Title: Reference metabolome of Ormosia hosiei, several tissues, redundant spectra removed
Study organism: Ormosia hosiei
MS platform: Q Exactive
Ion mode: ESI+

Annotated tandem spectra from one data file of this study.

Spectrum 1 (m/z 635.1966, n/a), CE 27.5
69.0342:7.7 (C4H5O+), 81.0341:6.6 (C5H5O+), 85.0290:12.5 (C4H5O2+), 127.0390:10.1 (C6H7O3+), 282.0521:14.3 (C16H10O5+•),
297.0755:19.9 (C17H13O5+), 312.0624:18.3 (C17H12O6+•), 327.0859:100.0 (C18H15O6+), 369.1333:50.9 (C21H21O6+), 387.1436:36.6 (C21H23O7+)
-> C30H35O15+; most likely C30H34O15 as [M+H]+. No structure assigned. Confidence 0.95.

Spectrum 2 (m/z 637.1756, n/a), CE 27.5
69.0342:12.3 (C4H5O+), 81.0341:10.1 (C5H5O+), 85.0289:16.9 (C4H5O2+), 109.0287:8.2 (C6H5O2+), 127.0390:12.8 (C6H7O3+),
337.0699:7.4 (C19H13O6+), 338.0779:22.6 (C19H14O6+•), 353.1014:58.6 (C20H17O6+), 371.1120:46.6 (C20H19O7+), 389.1225:100.0 (C20H21O8+)
-> C29H33O16+; most likely C29H32O16 as [M+H]+. No structure assigned. Confidence 0.99.

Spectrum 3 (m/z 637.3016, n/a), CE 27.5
421.2380:13.3, 429.2085:14.6 (C29H25N4+), 443.2257:10.2 (C32H29NO+•), 485.2353:14.6, 503.2435:21.3,
535.2706:27.4 (C33H35N4O3+), 545.2547:78.9 (C34H33N4O3+ (loss of C3H8O3)), 573.2493:18.2 (C35H33N4O4+ (loss of C2H8O2)), 605.2755:58.4 (C36H37N4O5+ (loss of CH4O)), 637.3017:100.0 (precursor)
-> C37H41N4O6+; most likely C37H40N4O6 as [M+H]+. No structure assigned. Class: Tetrapyrroles and derivatives. Confidence 0.97.
Ranked candidates for C37H40N4O6 [M+H]+: C=Cc1c(C)c2cc3[nH]c(cc4nc(c(CC(=O)OC)c5nc(cc1[nH]2)C(C)=C5C(=O)OC)C(CCC(=O)OC)C4C)c(C)c3C=C 0.23; other 0.77

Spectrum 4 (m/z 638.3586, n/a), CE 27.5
70.0659:7.6, 87.0447:9.2 (C4H7O2+), 89.0603:100.0 (C4H9O2+), 97.0653:8.3 (C6H9O+), 124.1122:8.4,
127.0390:7.2 (C6H7O3+), 133.0860:63.8 (C6H13O3+), 147.0440:10.0 (C9H7O2+), 177.1122:29.9 (C8H17O4+), 459.2799:53.7 (C20H43O11+)
-> C26H56NO16+; most likely C26H52O16 as [M+NH4]+. No structure assigned. Class: Organooxygen compounds. Confidence 0.93.
Ranked candidates for C26H52O16 [M+NH4]+: OCCOCCOCCOCCOCCOCCOCCOCCOCCOCCOC1OC(CO)C(O)C(O)C1O (in silico) 0.18; OCCOCCOCCOCCOCCOCCOCCOCCOCCOCCOCC1OC(O)C(O)C(O)C1O 0.04; other 0.78

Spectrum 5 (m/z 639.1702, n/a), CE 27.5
95.0496:15.6 (C6H7O+), 105.0338:100.0 (C7H5O+), 167.0703:24.2 (C9H11O3+), 237.0754:10.3 (C12H13O5+), 307.0597:12.9 (C18H11O5+),
337.0702:14.2 (C19H13O6+), 391.0810:8.9 (C22H15O7+), 427.1024:31.0 (C22H19O9+), 549.1390:14.1 (C29H25O11+ (loss of C3H6O3)), 639.1636:7.6
-> C32H31O14+; most likely C32H30O14 as [M+H]+. No structure assigned. Confidence 0.92.

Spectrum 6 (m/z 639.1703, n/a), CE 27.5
91.0547:30.2 (C7H7+), 119.0493:41.5 (C8H7O+), 147.0440:35.3 (C9H7O2+), 175.0389:57.4 (C10H7O3+), 207.0651:100.0 (C11H11O4+),
271.0599:6.2 (C15H11O5+), 283.0598:9.9 (C16H11O5+), 295.0600:10.3 (C17H11O5+), 313.0702:12.6 (C17H13O6+), 433.1126:7.2 (C21H21O10+)
-> C32H31O14+; most likely C32H30O14 as [M+H]+. No structure assigned. Class: Flavonoids. Confidence 0.99.
Ranked candidates for C32H30O14 [M+H]+: COc1cc(C=CC(=O)OC2C(c3c(O)cc4oc(-c5ccc(O)cc5)cc(=O)c4c3O)OC(CO)C(O)C2O)cc(OC)c1O 0.44; COc1cc(C=CC(=O)Oc2cc3oc(-c4ccc(O)cc4)cc(=O)c3c(O)c2C2OC(CO)C(O)C(O)C2O)cc(OC)c1O 0.04; other 0.52

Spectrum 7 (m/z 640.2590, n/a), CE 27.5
85.0290:26.7 (C4H5O2+), 87.0082:10.0 (C3H3O3+), 97.0288:12.6 (C5H5O2+), 105.0186:11.9 (C3H5O4+), 109.0286:9.8 (C6H5O2+),
127.0390:21.5 (C6H7O3+), 137.0596:100.0 (C8H9O2+), 145.0495:11.4 (C6H9O4+), 163.0753:29.7 (C10H11O2+), 181.0858:13.5 (C10H13O3+)
-> C30H42NO14+; most likely C30H38O14 as [M+NH4]+. No structure assigned. Confidence 0.97.

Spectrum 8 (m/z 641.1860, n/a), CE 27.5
109.0287:10.2 (C6H5O2+), 127.0391:6.7 (C6H7O3+), 307.0958:18.9 (C19H15O4+), 320.0677:9.3, 335.0910:100.0 (C20H15O5+),
497.1438:7.7 (C26H25O10+), 579.1857:15.8 (C31H31O11+ (loss of CH2O3)), 605.1650:13.0 (C32H29O12+ (loss of 2 H2O)), 623.1753:11.2 (C32H31O13+ (loss of H2O)), 641.1858:31.9 (precursor)
-> C32H33O14+; most likely C32H32O14 as [M+H]+. No structure assigned. Confidence 0.84.

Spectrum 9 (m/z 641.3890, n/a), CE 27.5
81.0686:11.0, 95.0839:10.0, 167.0678:22.6, 195.0652:19.7 (C10H11O4+), 223.0964:12.2 (C12H15O4+),
237.1119:17.6 (C13H17O4+), 249.1121:11.4 (C14H17O4+), 461.3260:100.0 (C28H45O5+), 479.3371:19.9 (C28H47O6+), 641.3923:10.8 (precursor)
-> Composition C34H57O11+; not identified further. Confidence 0.95.

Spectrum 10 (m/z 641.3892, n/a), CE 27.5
81.0693:9.9 (C6H9+), 167.0703:10.8 (C9H11O3+), 195.0653:19.4 (C10H11O4+), 209.0808:10.2 (C11H13O4+), 223.0965:12.4 (C12H15O4+),
237.1121:11.1 (C13H17O4+), 249.1122:10.3 (C14H17O4+), 461.3265:12.1 (C28H45O5+), 479.3367:100.0 (C28H47O6+), 641.3904:15.3 (precursor)
-> Composition C34H57O11+; not identified further. Confidence 0.95.

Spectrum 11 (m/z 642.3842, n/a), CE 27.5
67.0550:14.6 (C5H7+), 79.0548:11.1 (C6H7+), 81.0705:13.4 (C6H9+), 91.0547:14.8 (C7H7+), 93.0704:13.0 (C7H9+),
105.0702:15.6 (C8H9+), 119.0857:9.9 (C9H11+), 131.0856:13.0 (C10H11+), 445.2945:100.0 (C27H41O5+), 463.3052:22.8 (C27H43O6+)
-> C33H56NO11+; most likely C33H52O11 as [M+NH4]+. No structure assigned. Confidence 0.93.

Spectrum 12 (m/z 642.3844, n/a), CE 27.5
67.0550:13.7 (C5H7+), 79.0548:11.7 (C6H7+), 81.0705:13.2 (C6H9+), 91.0547:12.9 (C7H7+), 93.0704:12.6 (C7H9+),
105.0702:15.3 (C8H9+), 119.0857:11.3 (C9H11+), 131.0855:13.2 (C10H11+), 445.2946:100.0 (C27H41O5+), 463.3051:30.4 (C27H43O6+)
-> C33H56NO11+; most likely C33H52O11 as [M+NH4]+. No structure assigned. Confidence 0.93.

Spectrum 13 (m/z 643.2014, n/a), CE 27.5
81.0340:4.3 (C5H5O+), 85.0289:9.2 (C4H5O2+), 97.0288:5.6 (C5H5O2+), 99.0444:6.6 (C5H7O2+), 103.0393:5.6 (C4H7O3+),
109.0286:6.0 (C6H5O2+), 127.0390:13.3 (C6H7O3+), 145.0494:4.9 (C6H9O4+), 283.0597:7.9 (C16H11O5+), 337.1066:100.0 (C20H17O5+)
-> Composition C32H35O14+; not identified further. Class: Isoflavonoids. Confidence 0.96.

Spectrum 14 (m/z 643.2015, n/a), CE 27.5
81.0342:4.9 (C5H5O+), 85.0290:10.3 (C4H5O2+), 97.0288:6.7 (C5H5O2+), 99.0445:8.5 (C5H7O2+), 103.0393:7.3 (C4H7O3+),
109.0287:6.2 (C6H5O2+), 127.0391:15.6 (C6H7O3+), 145.0495:4.7 (C6H9O4+), 283.0599:9.6 (C16H11O5+), 337.1067:100.0 (C20H17O5+)
-> Composition C32H35O14+; not identified further. Class: Isoflavonoids. Confidence 0.96.

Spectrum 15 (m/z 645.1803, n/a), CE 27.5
69.0343:11.7 (C4H5O+), 81.0341:9.8 (C5H5O+), 85.0290:12.9 (C4H5O2+), 167.0704:19.7 (C9H11O3+), 325.0703:16.7 (C18H13O6+),
379.1174:100.0 (C22H19O6+), 393.1328:12.8 (C23H21O6+), 397.1273:58.0 (C22H21O7+), 559.1792:11.4, 645.1798:55.3 (precursor)
-> C31H33O15+; most likely C31H32O15 as [M+H]+. No structure assigned. Class: Isoflavonoids. Confidence 0.95.

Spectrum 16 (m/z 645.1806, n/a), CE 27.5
69.0342:10.4 (C4H5O+), 81.0341:8.2 (C5H5O+), 85.0290:11.8 (C4H5O2+), 127.0391:8.4 (C6H7O3+), 325.0703:17.0 (C18H13O6+),
361.1066:8.5 (C22H17O5+), 379.1174:40.3 (C22H19O6+), 397.1279:100.0 (C22H21O7+), 559.1808:6.0 (C28H31O12+ (loss of C3H2O3)), 645.1807:20.5 (precursor)
-> C31H33O15+; most likely C31H32O15 as [M+H]+. No structure assigned. Class: Isoflavonoids. Confidence 0.96.

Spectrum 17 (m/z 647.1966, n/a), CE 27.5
69.0342:7.0 (C4H5O+), 81.0341:7.6 (C5H5O+), 85.0290:9.2 (C4H5O2+), 282.0521:14.4 (C16H10O5+•), 297.0753:18.9 (C17H13O5+),
312.0624:21.3 (C17H12O6+•), 327.0859:98.8 (C18H15O6+), 366.1095:8.5, 381.1330:58.7 (C22H21O6+), 399.1434:100.0 (C22H23O7+)
-> C31H35O15+; most likely C31H34O15 as [M+H]+. No structure assigned. Confidence 0.80.

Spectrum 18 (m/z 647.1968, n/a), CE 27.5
69.0343:18.0 (C4H5O+), 81.0342:13.6 (C5H5O+), 85.0290:22.7 (C4H5O2+), 127.0391:16.2 (C6H7O3+), 309.0756:25.5 (C18H13O5+),
363.1226:100.0 (C22H19O5+), 381.1333:63.5 (C22H21O6+), 399.1445:14.6 (C22H23O7+), 629.1852:49.9 (C31H33O14+ (loss of H2O)), 647.1962:13.4 (precursor)
-> C31H35O15+; most likely C31H34O15 as [M+H]+. No structure assigned. Class: Isoflavonoids. Confidence 0.96.

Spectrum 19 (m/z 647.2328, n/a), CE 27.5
283.0597:100.0 (C16H11O5+), 339.1223:31.4 (C20H19O5+)
-> Composition C32H39O14+; not identified further. Class: Flavonoids. Confidence 1.00.

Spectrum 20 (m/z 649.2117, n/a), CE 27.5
57.0707:100.0 (C4H9+), 307.0602:38.1 (C18H11O5+), 325.0704:60.4 (C18H13O6+), 337.0706:72.6 (C19H13O6+), 379.0809:50.9 (C21H15O7+),
391.0811:59.0, 463.1403:36.1, 493.1516:68.1, 511.1635:55.4, 613.1915:37.8 (C31H33O13+ (loss of 2 H2O))
-> C31H37O15+; most likely C31H36O15 as [M+H]+. No structure assigned. Class: Flavonoids. Confidence 0.98.

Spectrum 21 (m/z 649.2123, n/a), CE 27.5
57.0707:49.7 (C4H9+), 295.0597:20.0 (C17H11O5+), 307.0598:36.2 (C18H11O5+), 309.0749:18.4 (C18H13O5+), 337.0703:64.5 (C19H13O6+),
391.0807:25.8, 409.0915:18.1 (C22H17O8+), 427.1021:100.0 (C22H19O9+), 529.1755:24.8, 559.1804:20.5 (C28H31O12+ (loss of C3H6O3))
-> C31H37O15+; most likely C31H36O15 as [M+H]+. No structure assigned. Confidence 0.99.

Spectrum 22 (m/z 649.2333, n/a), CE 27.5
85.0290:5.0 (C4H5O2+), 97.0288:32.5 (C5H5O2+), 103.0393:4.0 (C4H7O3+), 127.0390:100.0 (C6H7O3+)
-> Ion formula probably C28H41O17+. Confidence 0.51.

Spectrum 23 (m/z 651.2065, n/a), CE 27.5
69.0342:8.9 (C4H5O+), 81.0341:6.2 (C5H5O+), 85.0290:9.8 (C4H5O2+), 109.0287:5.1 (C6H5O2+), 349.1068:10.7 (C21H17O5+),
385.1435:10.6 (C25H21O4+), 403.1538:100.0 (C25H23O5+), 565.2061:6.8 (C31H33O10+ (loss of C3H2O3)), 607.2170:42.8 (C33H35O11+ (loss of CO2)), 651.2064:85.4 (precursor)
-> C34H35O13+; most likely C34H34O13 as [M+H]+. No structure assigned. Class: Isoflavonoids. Confidence 0.97.

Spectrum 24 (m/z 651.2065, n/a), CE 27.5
69.0343:8.9 (C4H5O+), 81.0341:6.5 (C5H5O+), 85.0290:13.3 (C4H5O2+), 109.0286:5.6 (C6H5O2+), 349.1067:11.3 (C21H17O5+),
385.1427:11.5 (C25H21O4+), 403.1540:100.0 (C25H23O5+), 565.2071:8.1 (C31H33O10+ (loss of C3H2O3)), 607.2167:60.6 (C33H35O11+ (loss of CO2)), 651.2053:60.3 (precursor)
-> C34H35O13+; most likely C34H34O13 as [M+H]+. No structure assigned. Class: Isoflavonoids. Confidence 0.96.

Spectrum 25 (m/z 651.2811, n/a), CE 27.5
415.1923:8.2, 429.2129:8.0 (C22H29N4O5+), 471.2218:7.0, 499.2133:10.7, 517.2225:9.5,
531.2389:17.4, 559.2341:87.6 (C34H31N4O4+ (loss of C3H8O3)), 587.2285:13.7 (C35H31N4O5+ (loss of C2H8O2)), 619.2549:100.0 (C36H35N4O6+ (loss of CH4O)), 651.2809:36.8 (precursor)
-> C37H39N4O7+; most likely C37H38N4O7 as [M+H]+. No structure assigned. Class: Tetrapyrroles and derivatives. Confidence 0.96.
Ranked candidates for C37H38N4O7 [M+H]+: Petasiphyll A, C=Cc1c(C)c2cc3nc(c4c5[nH]c(cc6nc(cc1[nH]2)C(C=O)=C6CC)c(C)c5C(=O)C4(OC)C(=O)OC)C(CCC(=O)OC)C3C 0.13; C=Cc1c(C)c2cc3nc(c(C(=O)C(=O)OC)c4nc(cc5[nH]c(cc1[nH]2)c(C)c5CC)C(C)=C4C(=O)OC)C(CCC(=O)OC)=C3C (in silico) 0.05; other 0.82

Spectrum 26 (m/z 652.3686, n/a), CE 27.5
70.0659:13.8 (C4H8N+), 95.0861:19.1 (C7H11+), 97.0653:26.1 (C6H9O+), 98.0969:26.1 (C6H12N+), 124.1123:50.5 (C8H14N+),
147.0441:15.1 (C9H7O2+), 156.0655:15.3 (C7H10NO3+), 273.0756:12.0 (C15H13O5+), 634.3589:31.3 (C34H52NO10+ (loss of H2O)), 652.3704:100.0 (precursor)
-> Composition C34H54NO11+; not identified further. Confidence 1.00.
Ranked candidates for C34H53NO11 [M+H]+: Naloxegol, C=CCN1CCC23c4c5ccc(O)c4OC2C(OCCOCCOCCOCCOCCOCCOCCOC)CCC3(O)C1C5 0.14; C=C1CC(OC)(C(OC)C(=O)NC2OCOC3C2OC(CC(C=CCC=CC=CC(=O)OC)OC)C(C)(C)C3OC)OC(C)C1C 0.04; other 0.82

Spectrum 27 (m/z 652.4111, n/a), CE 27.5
87.0446:16.0 (C4H7O2+), 89.0602:100.0 (C4H9O2+), 107.0706:4.4, 127.0390:4.8, 131.0703:4.8 (C6H11O3+),
133.0859:67.0 (C6H13O3+), 177.1121:27.8 (C8H17O4+), 221.1384:5.6 (C10H21O5+), 635.3837:7.2
-> C28H58O15, [M+NH4]+: HO-PEG14-OH or an isomer (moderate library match). OCCOCCOCCOCCOCCOCCOCCOCCOCCOCCOCCOCCOCCOCCO

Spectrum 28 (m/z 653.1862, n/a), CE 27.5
269.0444:7.3 (C15H9O5+), 270.0521:23.1 (C15H10O5+•), 285.0755:100.0 (C16H13O5+)
-> Composition C33H33O14+; not identified further. Class: Isoflavonoids. Confidence 0.97.

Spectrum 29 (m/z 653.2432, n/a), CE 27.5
85.0290:5.0 (C4H5O2+), 127.0391:5.0 (C6H7O3+), 161.0598:4.2 (C10H9O2+), 167.0703:100.0 (C9H11O3+), 193.0859:19.4 (C11H13O3+),
211.0963:14.0 (C11H15O4+)
-> Composition C31H41O15+; not identified further. Confidence 0.97.

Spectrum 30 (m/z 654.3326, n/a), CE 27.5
69.0342:63.7 (C4H5O+), 85.0290:77.3 (C4H5O2+), 97.0288:59.4 (C5H5O2+), 115.0392:62.8 (C5H7O3+), 133.0496:48.4 (C5H9O4+),
133.1012:48.0 (C10H13+), 175.1481:68.7 (C13H19+), 271.1690:55.2 (C18H23O2+), 289.1796:81.6 (C18H25O3+), 307.1899:100.0 (C18H27O4+)
-> C29H52NO15+; most likely C29H48O15 as [M+NH4]+. No structure assigned. Confidence 0.94.

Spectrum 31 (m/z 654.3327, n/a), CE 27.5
69.0343:61.7 (C4H5O+), 85.0290:77.7 (C4H5O2+), 97.0288:51.7 (C5H5O2+), 115.0393:46.6 (C5H7O3+), 119.0858:43.3 (C9H11+),
133.0496:52.5 (C5H9O4+), 133.1012:53.8 (C10H13+), 175.1482:100.0 (C13H19+), 289.1796:80.6 (C18H25O3+), 307.1903:96.6 (C18H27O4+)
-> C29H52NO15+; most likely C29H48O15 as [M+NH4]+. No structure assigned. Confidence 0.93.

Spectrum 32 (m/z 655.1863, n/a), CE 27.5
69.0342:10.5 (C4H5O+), 81.0341:4.2 (C5H5O+), 85.0290:19.8 (C4H5O2+), 97.0289:7.7 (C5H5O2+), 127.0391:12.9 (C6H7O3+),
179.0339:8.8 (C9H7O4+), 295.0598:4.5 (C17H11O5+), 313.0703:100.0 (C17H13O6+), 331.0810:67.9 (C17H15O7+), 493.1338:59.0 (C23H25O12+)
-> Composition C29H35O17+; not identified further. Confidence 1.00.

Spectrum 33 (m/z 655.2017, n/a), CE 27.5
85.0290:6.8 (C4H5O2+), 105.0703:5.0 (C8H9+), 167.0704:6.6 (C9H11O3+), 171.0804:6.1 (C12H11O+), 255.0650:89.7 (C15H11O4+),
283.0600:39.7 (C16H11O5+), 284.0678:9.6, 285.0756:19.5 (C16H13O5+), 475.1383:15.4 (C27H23O8+), 493.1491:100.0 (C27H25O9+)
-> C33H35O14+; most likely C33H34O14 as [M+H]+. No structure assigned. Class: Isoflavonoids. Confidence 1.00.

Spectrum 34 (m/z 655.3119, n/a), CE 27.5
433.2047:5.8 (C30H27NO2+•), 434.2118:4.9 (C30H28NO2+), 435.2184:7.9, 462.2029:5.6 (C26H28N3O5+), 463.2126:5.2,
521.2571:11.0, 549.2495:18.8 (C33H33N4O4+), 595.2920:12.5 (C35H39N4O5+ (loss of C2H4O2)), 609.2706:12.4 (C35H37N4O6+ (loss of C2H6O)), 655.3119:100.0 (precursor)
-> C37H43N4O7+; most likely C37H42N4O7 as [M+H]+. No structure assigned. Class: Tetrapyrroles and derivatives. Confidence 0.93.

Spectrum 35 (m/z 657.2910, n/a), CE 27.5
423.2191:14.5 (C27H27N4O+), 495.2379:12.0, 508.2482:12.5 (C33H34NO4+), 509.2560:13.0 (C31H33N4O3+), 510.2622:10.4,
511.2685:11.2, 581.2742:15.7, 597.2700:37.7 (C34H37N4O6+ (loss of C2H4O2)), 613.3019:56.5 (C35H41N4O6+ (loss of CO2)), 625.2651:100.0 (C35H37N4O7+ (loss of CH4O))
-> C36H41N4O8+; most likely C36H40N4O8 as [M+H]+. No structure assigned. Class: Tetrapyrroles and derivatives. Confidence 0.90.

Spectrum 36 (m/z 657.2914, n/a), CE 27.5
423.2186:18.1, 495.2354:13.4 (C27H33N3O6+•), 508.2480:15.9 (C33H34NO4+), 509.2574:14.4 (C33H35NO4+•), 511.2725:13.0,
537.2509:19.1 (C32H33N4O4+), 581.2749:18.6 (C34H37N4O5+ (loss of C2H4O3)), 597.2704:41.2 (C34H37N4O6+ (loss of C2H4O2)), 613.3019:75.4 (C35H41N4O6+ (loss of CO2)), 625.2653:100.0 (C35H37N4O7+ (loss of CH4O))
-> C36H41N4O8+; most likely C36H40N4O8 as [M+H]+. No structure assigned. Class: Tetrapyrroles and derivatives. Confidence 0.91.

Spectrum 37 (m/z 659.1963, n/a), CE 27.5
69.0342:9.4 (C4H5O+), 81.0341:7.2 (C5H5O+), 85.0290:11.3 (C4H5O2+), 109.0286:5.2 (C6H5O2+), 127.0390:7.6 (C6H7O3+),
363.0854:6.1 (C21H15O6+), 378.1096:8.2, 393.1327:72.1 (C23H21O6+), 411.1433:100.0 (C23H23O7+), 659.1962:9.6 (precursor)
-> C32H35O15+; most likely C32H34O15 as [M+H]+. No structure assigned. Confidence 0.98.

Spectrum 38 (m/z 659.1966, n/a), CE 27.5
85.0290:8.4 (C4H5O2+), 127.0392:6.8 (C6H7O3+), 165.0911:7.7 (C10H13O2+), 167.0704:19.4 (C9H11O3+), 324.0627:7.4,
339.0861:12.8 (C19H15O6+), 375.1224:8.8 (C23H19O5+), 378.1096:13.9 (C22H18O6+•), 393.1330:70.2 (C23H21O6+), 411.1436:100.0 (C23H23O7+)
-> C32H35O15+; most likely C32H34O15 as [M+H]+. No structure assigned. Confidence 0.96.
